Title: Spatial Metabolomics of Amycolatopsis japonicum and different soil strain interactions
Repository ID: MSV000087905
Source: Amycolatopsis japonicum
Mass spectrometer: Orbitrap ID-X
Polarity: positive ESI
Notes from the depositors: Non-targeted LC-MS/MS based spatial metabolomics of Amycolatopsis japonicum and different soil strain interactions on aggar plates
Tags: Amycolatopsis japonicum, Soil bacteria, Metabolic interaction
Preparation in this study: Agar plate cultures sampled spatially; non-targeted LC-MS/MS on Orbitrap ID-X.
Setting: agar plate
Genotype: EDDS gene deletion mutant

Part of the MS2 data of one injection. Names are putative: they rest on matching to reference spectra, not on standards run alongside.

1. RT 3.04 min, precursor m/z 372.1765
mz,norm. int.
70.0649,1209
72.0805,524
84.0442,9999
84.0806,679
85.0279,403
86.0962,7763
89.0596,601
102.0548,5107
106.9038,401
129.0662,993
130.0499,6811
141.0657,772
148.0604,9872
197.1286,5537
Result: C16H26N3O7+; most likely C16H25N3O7 as [M+H]+. No structure assigned. Likely class: Polypeptides.
Assigned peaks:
197.1286 C10H17N2O2+
148.0604 C5H10NO4+
141.0657 C6H9N2O2+
130.0499 C5H8NO3+
129.0662 C5H9N2O2+
102.0548 C4H8NO2+
89.0596 C4H9O2+
86.0962 C5H12N+
85.0279 C4H5O2+
84.0806 C5H10N+
84.0442 C4H6NO+
72.0805 C4H10N+
70.0649 C4H8N+
Ranked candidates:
CC(C)CC(NC(=O)C1CCC(=O)N1)C(=O)NC(CCC(=O)O)C(=O)O as [M+H]+ (in silico) 15%
Glu-Leu-Glu, CC(C)CC(NC(=O)C(N)CCC(=O)O)C(=O)NC(CCC(=O)O)C(=O)O as [M+H-H2O]+ 10%
other 75%

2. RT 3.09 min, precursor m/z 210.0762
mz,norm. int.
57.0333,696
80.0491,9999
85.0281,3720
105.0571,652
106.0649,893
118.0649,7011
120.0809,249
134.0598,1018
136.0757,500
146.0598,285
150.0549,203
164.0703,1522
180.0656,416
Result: The ion is C10H12NO4+.
Assigned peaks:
180.0656 C9H10NO3+
164.0703 C9H10NO2+
136.0757 C8H10NO+
134.0598 C8H8NO+
118.0649 C8H8N+
106.0649 C7H8N+
85.0281 C4H5O2+
80.0491 C5H6N+
57.0333 C3H5O+

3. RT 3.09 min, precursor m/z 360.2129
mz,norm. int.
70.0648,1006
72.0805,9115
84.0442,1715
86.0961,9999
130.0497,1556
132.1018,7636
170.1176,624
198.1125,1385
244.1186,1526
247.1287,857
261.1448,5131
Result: C16H30N3O6+; most likely C16H29N3O6 as [M+H]+. No structure assigned. Likely class: Carboxylic acids and derivatives.
Assigned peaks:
261.1448 C11H21N2O5+
247.1287 C10H19N2O5+
244.1186 C11H18NO5+
198.1125 C10H16NO3+
170.1176 C9H16NO2+
132.1018 C6H14NO2+
130.0497 C5H8NO3+
86.0961 C5H12N+
84.0442 C4H6NO+
72.0805 C4H10N+
70.0648 C4H8N+

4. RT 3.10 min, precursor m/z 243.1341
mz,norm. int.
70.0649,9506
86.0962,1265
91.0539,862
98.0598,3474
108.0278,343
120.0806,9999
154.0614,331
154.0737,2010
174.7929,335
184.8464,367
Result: The ion is C11H19N2O4+.
Assigned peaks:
154.0737 C7H10N2O2+•
120.0806 C8H10N+
98.0598 C5H8NO+
91.0539 C7H7+
86.0962 C5H12N+
70.0649 C4H8N+

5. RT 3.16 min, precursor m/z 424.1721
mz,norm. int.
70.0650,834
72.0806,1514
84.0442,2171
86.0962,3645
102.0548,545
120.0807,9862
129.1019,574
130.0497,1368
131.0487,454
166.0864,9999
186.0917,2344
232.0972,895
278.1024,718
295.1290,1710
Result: C19H26N3O8+; most likely C19H25N3O8 as [M+H]+. No structure assigned. Likely class: Carboxylic acids and derivatives.
Assigned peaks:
295.1290 C14H19N2O5+
278.1024 C14H16NO5+
232.0972 C13H14NO3+
186.0917 C12H12NO+
166.0864 C9H12NO2+
131.0487 C9H7O+
130.0497 C5H8NO3+
129.1019 C6H13N2O+
120.0807 C8H10N+
102.0548 C4H8NO2+
86.0962 C5H12N+
84.0442 C4H6NO+
72.0806 C4H10N+
70.0650 C4H8N+
Ranked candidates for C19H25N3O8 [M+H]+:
NC(CCC(=O)NC(CCC(=O)NC(Cc1ccccc1)C(=O)O)C(=O)O)C(=O)O (in silico) 17%
NC(CCC(=O)NC(CCC(=O)O)C(=O)NC(Cc1ccccc1)C(=O)O)C(=O)O (in silico) 3%
other 80%

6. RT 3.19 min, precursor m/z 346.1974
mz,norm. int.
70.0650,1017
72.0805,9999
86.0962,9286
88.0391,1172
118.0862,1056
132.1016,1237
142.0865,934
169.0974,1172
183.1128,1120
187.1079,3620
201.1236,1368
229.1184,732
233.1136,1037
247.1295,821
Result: C15H28N3O6+; most likely C15H27N3O6 as [M+H]+. No structure assigned.
Assigned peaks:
233.1136 C9H17N2O5+
229.1184 C10H17N2O4+
201.1236 C9H17N2O3+
187.1079 C8H15N2O3+
183.1128 C9H15N2O2+
169.0974 C8H13N2O2+
142.0865 C7H12NO2+
132.1016 C6H14NO2+
118.0862 C5H12NO2+
88.0391 C3H6NO2+
86.0962 C5H12N+
72.0805 C4H10N+
70.0650 C4H8N+
Ranked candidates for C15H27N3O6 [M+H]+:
Ile-Asp-Val, CCC(C)C(N)C(=O)NC(CC(=O)O)C(=O)NC(C(=O)O)C(C)C 48%
Leu-Asp-Val, CC(C)CC(N)C(=O)NC(CC(=O)O)C(=O)NC(C(=O)O)C(C)C 17%
other 35%

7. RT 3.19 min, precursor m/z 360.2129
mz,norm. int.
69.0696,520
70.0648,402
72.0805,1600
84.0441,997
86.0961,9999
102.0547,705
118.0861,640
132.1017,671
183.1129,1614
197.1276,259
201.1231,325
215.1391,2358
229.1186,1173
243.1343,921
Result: C16H30N3O6+; most likely C16H29N3O6 as [M+H]+. No structure assigned.
Assigned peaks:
243.1343 C11H19N2O4+
229.1186 C10H17N2O4+
215.1391 C10H19N2O3+
183.1129 C9H15N2O2+
132.1017 C6H14NO2+
118.0861 C5H12NO2+
102.0547 C4H8NO2+
86.0961 C5H12N+
84.0441 C4H6NO+
72.0805 C4H10N+
70.0648 C4H8N+
69.0696 C5H9+
Ranked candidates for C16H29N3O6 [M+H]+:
Ile-Glu-Val, CCC(C)C(N)C(=O)NC(CCC(=O)O)C(=O)NC(C(=O)O)C(C)C 43%
Leu-Glu-Val, CC(C)CC(N)C(=O)NC(CCC(=O)O)C(=O)NC(C(=O)O)C(C)C 9%
other 48%

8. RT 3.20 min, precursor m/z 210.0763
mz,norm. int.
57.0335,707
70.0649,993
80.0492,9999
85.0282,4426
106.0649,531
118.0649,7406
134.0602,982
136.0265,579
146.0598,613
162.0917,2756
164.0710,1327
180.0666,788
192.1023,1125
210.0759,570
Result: The ion is C10H12NO4+.
Assigned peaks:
210.0759 C10H12NO4+ precursor
164.0710 C9H10NO2+
146.0598 C9H8NO+
134.0602 C8H8NO+
118.0649 C8H8N+
106.0649 C7H8N+
85.0282 C4H5O2+
80.0492 C5H6N+
70.0649 C4H8N+
57.0335 C3H5O+

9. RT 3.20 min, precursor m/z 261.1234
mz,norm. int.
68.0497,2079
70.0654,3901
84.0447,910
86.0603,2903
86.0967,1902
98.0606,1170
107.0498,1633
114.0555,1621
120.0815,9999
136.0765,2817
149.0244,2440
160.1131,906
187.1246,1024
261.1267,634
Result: C14H17N2O3+; most likely C14H16N2O3 as [M+H]+. No structure assigned.
Assigned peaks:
120.0815 C8H10N+
114.0555 C5H8NO2+
107.0498 C7H7O+
98.0606 C5H8NO+
86.0967 C5H12N+
86.0603 C4H8NO+
84.0447 C4H6NO+
70.0654 C4H8N+
68.0497 C4H6N+
Ranked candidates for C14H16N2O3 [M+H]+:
cyclo(Phe-4-Hyp), O=C1C(Cc2ccccc2)N=C(O)C2CC(O)CN12 30%
cyclo(tyrosyl-prolyl), O=C1NC(Cc2ccc(O)cc2)C(=O)N2CCCC12 27%
cyclo(-L-Phe-D-6-Hyp), O=C1C(Cc2ccccc2)N=C(O)C2(O)CCCN12 9%
O=C1NC(Cc2ccccc2)C(=O)N2CCC(O)C12 3%
other 31%

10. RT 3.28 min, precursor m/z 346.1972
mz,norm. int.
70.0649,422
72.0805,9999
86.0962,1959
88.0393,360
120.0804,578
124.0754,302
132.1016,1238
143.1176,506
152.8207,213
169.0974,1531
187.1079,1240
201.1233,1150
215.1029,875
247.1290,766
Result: C15H28N3O6+; most likely C15H27N3O6 as [M+H]+. No structure assigned.
Assigned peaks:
247.1290 C10H19N2O5+
215.1029 C9H15N2O4+
201.1233 C9H17N2O3+
187.1079 C8H15N2O3+
169.0974 C8H13N2O2+
143.1176 C7H15N2O+
132.1016 C6H14NO2+
120.0804 C8H10N+
86.0962 C5H12N+
72.0805 C4H10N+
70.0649 C4H8N+
Ranked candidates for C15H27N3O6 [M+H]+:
Val-Asp-Ile, CCC(C)C(NC(=O)C(CC(=O)O)NC(=O)C(N)C(C)C)C(=O)O 9%
Val-Asp-Leu, CC(C)CC(NC(=O)C(CC(=O)O)NC(=O)C(N)C(C)C)C(=O)O 7%
other 84%

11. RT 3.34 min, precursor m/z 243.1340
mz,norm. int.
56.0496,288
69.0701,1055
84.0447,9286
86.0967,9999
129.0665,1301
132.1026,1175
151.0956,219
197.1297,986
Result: The ion is C11H19N2O4+.
Assigned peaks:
132.1026 C6H14NO2+
129.0665 C5H9N2O2+
86.0967 C5H12N+
84.0447 C4H6NO+
69.0701 C5H9+

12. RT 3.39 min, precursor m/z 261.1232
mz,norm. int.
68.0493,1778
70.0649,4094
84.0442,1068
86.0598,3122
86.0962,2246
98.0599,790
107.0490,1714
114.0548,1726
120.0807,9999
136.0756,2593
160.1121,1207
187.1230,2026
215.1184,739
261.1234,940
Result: The ion is C14H17N2O3+.
Assigned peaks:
261.1234 C14H17N2O3+ precursor
215.1184 C13H15N2O+
187.1230 C12H15N2+
160.1121 C11H14N+
136.0756 C8H10NO+
120.0807 C8H10N+
114.0548 C5H8NO2+
107.0490 C7H7O+
98.0599 C5H8NO+
86.0962 C5H12N+
86.0598 C4H8NO+
84.0442 C4H6NO+
70.0649 C4H8N+
68.0493 C4H6N+

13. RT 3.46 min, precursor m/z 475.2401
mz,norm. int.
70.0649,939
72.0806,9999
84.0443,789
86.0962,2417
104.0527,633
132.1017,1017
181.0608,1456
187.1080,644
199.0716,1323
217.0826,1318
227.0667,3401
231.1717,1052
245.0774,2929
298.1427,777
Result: C20H35N4O9+; most likely C20H34N4O9 as [M+H]+. No structure assigned.
Assigned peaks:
298.1427 C18H20NO3+
245.0774 C9H13N2O6+
231.1717 C14H21N3+•
227.0667 C9H11N2O5+
199.0716 C8H11N2O4+
187.1080 C8H15N2O3+
181.0608 C8H9N2O3+
132.1017 C6H14NO2+
86.0962 C5H12N+
84.0443 C4H6NO+
72.0806 C4H10N+
70.0649 C4H8N+

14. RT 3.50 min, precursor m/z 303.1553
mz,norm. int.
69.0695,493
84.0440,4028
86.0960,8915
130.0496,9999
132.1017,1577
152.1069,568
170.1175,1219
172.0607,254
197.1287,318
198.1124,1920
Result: C13H23N2O6+; most likely C13H22N2O6 as [M+H]+. No structure assigned. Likely class: Carboxylic acids and derivatives.
Assigned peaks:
198.1124 C10H16NO3+
170.1175 C9H16NO2+
152.1069 C9H14NO+
132.1017 C6H14NO2+
130.0496 C5H8NO3+
86.0960 C5H12N+
84.0440 C4H6NO+
69.0695 C5H9+
Ranked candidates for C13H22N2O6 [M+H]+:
CC(=O)NC(CCC(=O)NC(CC(C)C)C(=O)O)C(=O)O (in silico) 19%
other 81%

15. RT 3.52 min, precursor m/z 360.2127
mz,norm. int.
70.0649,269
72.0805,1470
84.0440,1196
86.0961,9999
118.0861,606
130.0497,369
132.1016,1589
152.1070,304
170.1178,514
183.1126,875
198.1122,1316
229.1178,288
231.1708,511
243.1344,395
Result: C16H30N3O6+; most likely C16H29N3O6 as [M+H]+. No structure assigned.
Assigned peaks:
231.1708 C11H23N2O3+
198.1122 C10H16NO3+
183.1126 C9H15N2O2+
170.1178 C9H16NO2+
132.1016 C6H14NO2+
118.0861 C5H12NO2+
86.0961 C5H12N+
84.0440 C4H6NO+
72.0805 C4H10N+

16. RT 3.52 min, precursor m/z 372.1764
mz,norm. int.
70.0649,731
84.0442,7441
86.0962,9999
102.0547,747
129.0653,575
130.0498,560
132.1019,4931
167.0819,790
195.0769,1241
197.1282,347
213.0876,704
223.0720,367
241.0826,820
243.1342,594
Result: The ion is C16H26N3O7+.
Assigned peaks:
243.1342 C11H19N2O4+
213.0876 C9H13N2O4+
195.0769 C9H11N2O3+
167.0819 C8H11N2O2+
132.1019 C6H14NO2+
130.0498 C5H8NO3+
129.0653 C5H9N2O2+
102.0547 C4H8NO2+
86.0962 C5H12N+
84.0442 C4H6NO+
70.0649 C4H8N+
Ranked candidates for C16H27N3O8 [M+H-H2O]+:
Glu-Glu-Leu, CC(C)CC(NC(=O)C(CCC(=O)O)NC(=O)C(N)CCC(=O)O)C(=O)O 10%
Glu-Glu-Ile, CCC(C)C(NC(=O)C(CCC(=O)O)NC(=O)C(N)CCC(=O)O)C(=O)O 4%
other 86%

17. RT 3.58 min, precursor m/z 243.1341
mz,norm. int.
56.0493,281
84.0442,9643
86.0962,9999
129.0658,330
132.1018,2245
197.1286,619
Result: The ion is C11H19N2O4+. May be an in-source fragment.
Assigned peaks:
197.1286 C10H17N2O2+
132.1018 C6H14NO2+
86.0962 C5H12N+
84.0442 C4H6NO+

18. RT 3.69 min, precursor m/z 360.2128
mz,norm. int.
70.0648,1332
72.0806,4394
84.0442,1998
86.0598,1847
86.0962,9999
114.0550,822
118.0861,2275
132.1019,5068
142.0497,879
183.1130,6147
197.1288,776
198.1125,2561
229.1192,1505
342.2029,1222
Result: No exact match. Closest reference: gamma-Glutamylleucine, CC(C)CC(NC(=O)CCC(N)C(=O)O)C(=O)O ([M+H]+ 261.1445), shifted by +99.0684 (+C5H9NO). Likely C16H29N3O6, observed as [M+H]+. The formula is firmer than the structure.
Assigned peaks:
342.2029 C16H28N3O5+
198.1125 C10H16NO3+
183.1130 C9H15N2O2+
142.0497 C6H8NO3+
132.1019 C6H14NO2+
86.0962 C5H12N+
86.0598 C4H8NO+
84.0442 C4H6NO+

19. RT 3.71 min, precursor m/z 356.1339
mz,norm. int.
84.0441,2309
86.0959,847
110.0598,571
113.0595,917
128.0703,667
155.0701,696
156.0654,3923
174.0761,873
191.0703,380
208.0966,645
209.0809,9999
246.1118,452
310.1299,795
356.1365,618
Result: The ion is C16H22NO8+.
Assigned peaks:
356.1365 C16H22NO8+ precursor
246.1118 C14H16NO3+
209.0809 C11H13O4+
208.0966 C11H14NO3+
174.0761 C7H12NO4+
156.0654 C7H10NO3+
155.0701 C8H11O3+
128.0703 C6H10NO2+
113.0595 C6H9O2+
110.0598 C6H8NO+
86.0959 C5H12N+
84.0441 C4H6NO+

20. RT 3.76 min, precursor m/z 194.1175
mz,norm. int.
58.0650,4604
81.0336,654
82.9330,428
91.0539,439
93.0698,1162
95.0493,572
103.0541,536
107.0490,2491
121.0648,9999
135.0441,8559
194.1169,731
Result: The ion is C11H16NO2+.
Assigned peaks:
194.1169 C11H16NO2+ precursor
135.0441 C8H7O2+
121.0648 C8H9O+
107.0490 C7H7O+
103.0541 C8H7+
95.0493 C6H7O+
93.0698 C7H9+
91.0539 C7H7+
81.0336 C5H5O+
58.0650 C3H8N+

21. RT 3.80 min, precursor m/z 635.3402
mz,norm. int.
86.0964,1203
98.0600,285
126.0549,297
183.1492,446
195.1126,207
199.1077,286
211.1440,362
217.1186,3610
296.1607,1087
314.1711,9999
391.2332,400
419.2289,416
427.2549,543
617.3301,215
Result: C30H47N6O9+; most likely C30H46N6O9 as [M+H]+. No structure assigned. Likely class: Polypeptides.
Assigned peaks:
427.2549 C20H35N4O6+
419.2289 C21H31N4O5+
314.1711 C14H24N3O5+
296.1607 C14H22N3O4+
183.1492 C10H19N2O+
86.0964 C5H12N+
Ranked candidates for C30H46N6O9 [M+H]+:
CC(C)CC(NC(=O)C1CCCN1C(=O)C1CCC(=O)N1)C(=O)N1CCCC1C(=O)N1CCCC1C(=O)NC(C(=O)O)C(C)O (in silico) 13%
CCC(C)C(NC(=O)C1CCCN1C(=O)C1CCC(=O)N1)C(=O)N1CCCC1C(=O)N1CCCC1C(=O)NC(C(=O)O)C(C)O (in silico) 3%
other 84%

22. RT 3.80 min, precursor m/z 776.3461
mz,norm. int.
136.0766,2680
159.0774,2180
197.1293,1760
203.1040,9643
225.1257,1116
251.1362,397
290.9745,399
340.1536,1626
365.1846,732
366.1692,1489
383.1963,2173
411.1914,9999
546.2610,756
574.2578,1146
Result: C35H50N7O13+; most likely C35H49N7O13 as [M+H]+. No structure assigned.
Assigned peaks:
574.2578 C23H38N6O11+•
366.1692 C22H24NO4+
365.1846 C22H25N2O3+
340.1536 C20H22NO4+
225.1257 C14H15N3+•
203.1040 C9H11N6+
Ranked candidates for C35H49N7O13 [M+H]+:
CC(C)CC(NC(=O)C1CCC(=O)N1)C(=O)NC(CC(=O)O)C(=O)NC(C)C(=O)NC(Cc1ccc(O)cc1)C(=O)N1CCCC1C(=O)NC(CO)C(=O)O (in silico) 10%
other 90%

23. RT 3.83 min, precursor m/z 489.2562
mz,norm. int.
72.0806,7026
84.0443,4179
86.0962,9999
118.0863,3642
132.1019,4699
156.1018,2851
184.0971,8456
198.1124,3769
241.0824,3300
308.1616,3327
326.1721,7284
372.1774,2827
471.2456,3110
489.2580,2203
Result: C21H37N4O9+; most likely C21H36N4O9 as [M+H]+. No structure assigned.
Assigned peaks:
489.2580 C21H37N4O9+ precursor
471.2456 C21H35N4O8+
372.1774 C18H28O8+•
326.1721 C17H26O6+•
308.1616 C17H24O5+•
241.0824 C10H13N2O5+
198.1124 C10H16NO3+
184.0971 C9H14NO3+
156.1018 C8H14NO2+
132.1019 C6H14NO2+
118.0863 C5H12NO2+
86.0962 C5H12N+
84.0443 C4H6NO+
72.0806 C4H10N+

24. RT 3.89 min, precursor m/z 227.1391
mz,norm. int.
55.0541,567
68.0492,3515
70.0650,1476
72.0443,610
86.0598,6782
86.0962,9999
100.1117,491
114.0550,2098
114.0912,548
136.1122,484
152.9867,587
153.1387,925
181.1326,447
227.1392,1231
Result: Level 3: C11H18N2O3 | [M+H]+ | cyclo(L-Leu-L-4-Hyp) or isomer | CC(C)CC1NC(=O)C2CC(O)CN2C1=O.
Assigned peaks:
227.1392 C11H19N2O3+ precursor
181.1326 C10H17N2O+
153.1387 C9H17N2+
136.1122 C9H14N+
114.0912 C6H12NO+
114.0550 C5H8NO2+
86.0962 C5H12N+
86.0598 C4H8NO+
72.0443 C3H6NO+
70.0650 C4H8N+
68.0492 C4H6N+

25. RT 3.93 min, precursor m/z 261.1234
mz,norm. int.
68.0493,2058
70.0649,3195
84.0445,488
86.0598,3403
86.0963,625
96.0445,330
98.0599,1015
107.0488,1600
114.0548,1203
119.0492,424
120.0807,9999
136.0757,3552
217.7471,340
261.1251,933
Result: The ion is C14H17N2O3+. Likely class: Carboxylic acids and derivatives.
Assigned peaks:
261.1251 C14H17N2O3+ precursor
136.0757 C8H10NO+
120.0807 C8H10N+
119.0492 C8H7O+
114.0548 C5H8NO2+
107.0488 C7H7O+
98.0599 C5H8NO+
86.0963 C5H12N+
86.0598 C4H8NO+
84.0445 C4H6NO+
70.0649 C4H8N+
68.0493 C4H6N+

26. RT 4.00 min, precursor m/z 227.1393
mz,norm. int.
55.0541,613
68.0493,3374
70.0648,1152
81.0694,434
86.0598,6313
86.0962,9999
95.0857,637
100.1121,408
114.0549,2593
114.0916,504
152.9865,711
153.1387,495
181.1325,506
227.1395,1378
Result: [M+H]+ of C11H18N2O3. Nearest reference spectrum cyclo(L-Leu-L-4-Hyp), CC(C)CC1NC(=O)C2CC(O)CN2C1=O; the fit is partial, so an isomer is as likely.
Assigned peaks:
227.1395 C11H19N2O3+ precursor
181.1325 C10H17N2O+
153.1387 C9H17N2+
114.0916 C6H12NO+
114.0549 C5H8NO2+
86.0962 C5H12N+
86.0598 C4H8NO+
68.0493 C4H6N+

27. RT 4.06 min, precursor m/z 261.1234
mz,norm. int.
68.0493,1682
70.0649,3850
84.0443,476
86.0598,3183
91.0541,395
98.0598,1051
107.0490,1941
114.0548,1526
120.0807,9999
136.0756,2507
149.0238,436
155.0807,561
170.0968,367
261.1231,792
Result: The ion is C14H17N2O3+.
Assigned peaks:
261.1231 C14H17N2O3+ precursor
155.0807 C7H11N2O2+
149.0238 C8H5O3+
136.0756 C8H10NO+
120.0807 C8H10N+
114.0548 C5H8NO2+
107.0490 C7H7O+
98.0598 C5H8NO+
86.0598 C4H8NO+
84.0443 C4H6NO+
70.0649 C4H8N+
68.0493 C4H6N+

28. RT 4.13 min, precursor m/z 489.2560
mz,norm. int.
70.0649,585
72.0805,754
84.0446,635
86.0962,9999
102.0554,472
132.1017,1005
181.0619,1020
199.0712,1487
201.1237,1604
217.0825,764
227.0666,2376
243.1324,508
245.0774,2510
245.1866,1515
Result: C21H37N4O9+; most likely C21H36N4O9 as [M+H]+. No structure assigned.
Assigned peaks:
245.1866 C12H25N2O3+
245.0774 C9H13N2O6+
227.0666 C9H11N2O5+
217.0825 C8H13N2O5+
201.1237 C9H17N2O3+
199.0712 C8H11N2O4+
132.1017 C6H14NO2+
102.0554 C4H8NO2+
86.0962 C5H12N+
84.0446 C4H6NO+
72.0805 C4H10N+
70.0649 C4H8N+

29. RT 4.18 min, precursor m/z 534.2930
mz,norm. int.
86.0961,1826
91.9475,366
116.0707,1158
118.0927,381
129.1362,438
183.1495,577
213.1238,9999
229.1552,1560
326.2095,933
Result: C26H40N5O7+; most likely C26H39N5O7 as [M+H]+. No structure assigned.
Assigned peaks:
229.1552 C11H21N2O3+
213.1238 C10H17N2O3+
183.1495 C10H19N2O+
116.0707 C5H10NO2+
86.0961 C5H12N+

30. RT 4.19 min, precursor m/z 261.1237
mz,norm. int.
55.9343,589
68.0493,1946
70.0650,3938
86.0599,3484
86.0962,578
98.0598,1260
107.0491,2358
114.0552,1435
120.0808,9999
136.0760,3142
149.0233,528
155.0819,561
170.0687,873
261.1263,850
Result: The ion is C14H17N2O3+. Likely class: Carboxylic acids and derivatives.
Assigned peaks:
155.0819 C7H11N2O2+
149.0233 C8H5O3+
136.0760 C8H10NO+
120.0808 C8H10N+
114.0552 C5H8NO2+
107.0491 C7H7O+
98.0598 C5H8NO+
86.0962 C5H12N+
86.0599 C4H8NO+
70.0650 C4H8N+
68.0493 C4H6N+

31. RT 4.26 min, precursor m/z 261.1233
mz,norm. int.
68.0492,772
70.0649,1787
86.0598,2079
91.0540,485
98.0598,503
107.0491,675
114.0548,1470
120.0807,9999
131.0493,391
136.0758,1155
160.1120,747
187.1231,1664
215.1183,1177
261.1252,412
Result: C14H17N2O3+; most likely C14H16N2O3 as [M+H]+. No structure assigned. Likely class: Carboxylic acids and derivatives.
Assigned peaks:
261.1252 C14H17N2O3+ precursor
215.1183 C13H15N2O+
187.1231 C12H15N2+
160.1120 C11H14N+
136.0758 C8H10NO+
120.0807 C8H10N+
114.0548 C5H8NO2+
107.0491 C7H7O+
98.0598 C5H8NO+
91.0540 C7H7+
86.0598 C4H8NO+
70.0649 C4H8N+
68.0492 C4H6N+
Ranked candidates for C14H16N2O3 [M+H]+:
cyclo(Phe-4-Hyp), O=C1C(Cc2ccccc2)N=C(O)C2CC(O)CN12 30%
cyclo(tyrosyl-prolyl), O=C1NC(Cc2ccc(O)cc2)C(=O)N2CCCC12 27%
cyclo(-L-Phe-D-6-Hyp), O=C1C(Cc2ccccc2)N=C(O)C2(O)CCCN12 9%
O=C1NC(Cc2ccccc2)C(=O)N2CCC(O)C12 3%
other 31%

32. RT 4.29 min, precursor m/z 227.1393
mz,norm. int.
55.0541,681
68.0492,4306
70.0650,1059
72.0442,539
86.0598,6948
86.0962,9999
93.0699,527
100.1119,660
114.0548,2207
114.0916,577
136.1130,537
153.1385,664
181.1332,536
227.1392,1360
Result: [M+H]+ of C11H18N2O3. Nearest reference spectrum cyclo(L-Leu-L-4-Hyp), C(C(C)C)C1NC(=O)C2CC(O)CN2C1=O; the fit is partial, so an isomer is as likely.
Assigned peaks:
227.1392 C11H19N2O3+ precursor
181.1332 C10H17N2O+
153.1385 C9H17N2+
114.0916 C6H12NO+
114.0548 C5H8NO2+
93.0699 C7H9+
86.0962 C5H12N+
86.0598 C4H8NO+
72.0442 C3H6NO+
70.0650 C4H8N+
68.0492 C4H6N+

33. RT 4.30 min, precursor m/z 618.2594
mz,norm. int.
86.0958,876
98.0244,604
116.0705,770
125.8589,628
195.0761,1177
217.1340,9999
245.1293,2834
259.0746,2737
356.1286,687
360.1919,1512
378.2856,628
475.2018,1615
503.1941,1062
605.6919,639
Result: C29H40N5O8S+; most likely C29H39N5O8S as [M+H]+. No structure assigned.
Assigned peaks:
503.1941 C24H31N4O6S+
217.1340 C13H17N2O+
195.0761 C9H11N2O3+
116.0705 C5H10NO2+
98.0244 C4H4NO2+
86.0958 C5H12N+
Ranked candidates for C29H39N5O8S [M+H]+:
CS(=O)CCC(NC(=O)C1CCC(=O)N1)C(=O)N1CCCC1C(=O)NC(Cc1ccccc1)C(=O)N1CCCC1C(=O)O (in silico) 12%
other 88%
